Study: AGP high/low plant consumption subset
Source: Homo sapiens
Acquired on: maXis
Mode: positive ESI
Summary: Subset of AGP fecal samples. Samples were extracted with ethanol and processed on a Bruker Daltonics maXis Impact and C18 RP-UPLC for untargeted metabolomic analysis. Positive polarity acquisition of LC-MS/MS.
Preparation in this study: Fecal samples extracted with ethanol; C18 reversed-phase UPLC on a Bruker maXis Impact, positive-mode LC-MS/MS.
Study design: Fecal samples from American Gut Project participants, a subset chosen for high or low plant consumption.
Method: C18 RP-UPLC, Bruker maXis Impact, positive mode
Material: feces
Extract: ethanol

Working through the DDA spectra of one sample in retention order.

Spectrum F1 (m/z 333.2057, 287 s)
'77.037': 7, '81.069': 19, '89.060': 7, '95.085': 16 C7H11+, '115.053': 9, '123.046': 11, '125.134': 9, '139.045': 8, '142.077': 8, '166.074': 10,
'175.077': 13, '177.055': 13 C10H9O3+ (C10H20O lost), '179.086': 10 C14H11+ (C6H18O4 lost), '191.070': 7 C11H11O3+ (C9H18O lost), '191.106': 10 C12H15O2+ (C8H14O2 lost), '195.079': 8, '198.070': 7, '201.095': 13, '203.109': 15, '211.076': 8,
'219.099': 17, '219.139': 9 C14H19O2+ (C6H10O2 lost), '223.107': 7, '227.200': 7, '229.084': 7, '231.102': 7 C14H15O3+ (C6H14O lost), '233.119': 12, '239.182': 7, '241.122': 21, '245.119': 9,
'245.153': 7 C16H21O2+ (C4H8O2 lost), '287.203': 16, '297.184': 13 C20H25O2+ (2 H2O lost), '315.197': 100 C20H27O3+ (H2O lost), '316.201': 8, '333.204': 43 C20H29O4+ (precursor)
Call: The ion is C20H29O4+.

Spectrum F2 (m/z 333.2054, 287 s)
'81.070': 11 C6H9+, '95.085': 11 C7H11+, '143.086': 12 C11H11+ (C9H18O4 lost), '149.061': 10 C9H9O2+ (C11H20O2 lost), '161.056': 11, '163.074': 21, '175.074': 15, '176.050': 9, '177.055': 9 C10H9O3+ (C10H20O lost), '183.084': 10,
'185.097': 11 C13H13O+ (C7H16O3 lost), '187.076': 12 C12H11O2+ (C8H18O2 lost), '189.057': 9, '190.060': 12, '197.060': 9, '199.076': 12, '203.106': 12 C13H15O2+ (C7H14O2 lost), '209.135': 11, '210.133': 9, '219.105': 9,
'227.202': 14, '229.122': 12 C15H17O2+ (C5H12O2 lost), '231.097': 10, '231.141': 9, '237.123': 9, '241.121': 26, '245.154': 9 C16H21O2+ (C4H8O2 lost), '247.132': 9, '254.127': 12, '255.140': 25,
'257.153': 11 C17H21O2+ (C3H8O2 lost), '273.149': 9 C17H21O3+ (C3H8O lost), '297.182': 9, '315.196': 100 C20H27O3+ (H2O lost), '316.197': 22, '333.204': 48 C20H29O4+ (precursor)
Call: The ion is C20H29O4+.

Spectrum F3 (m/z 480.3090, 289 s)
'89.060': 4 C4H9O2+, '95.085': 2, '121.100': 3, '124.015': 2, '133.086': 3, '155.010': 5 C3H8O5P+, '165.091': 3, '199.169': 8 C12H23O2+, '216.063': 6 C5H15NO6P+, '265.254': 4,
'308.295': 11 C20H38NO+ (C3H9O6P lost), '339.289': 100 C21H39O3+ (C2H8NO4P lost), '340.291': 19, '341.296': 2, '419.254': 8, '420.259': 2, '425.344': 3, '462.298': 7 C23H45NO6P+ (H2O lost), '480.310': 14 C23H47NO7P+ (precursor)
Call: Fragments are those of a lysophosphatidylethanolamine. Mass fits LPE 18:1, C23H46NO7P, as [M+H]+.
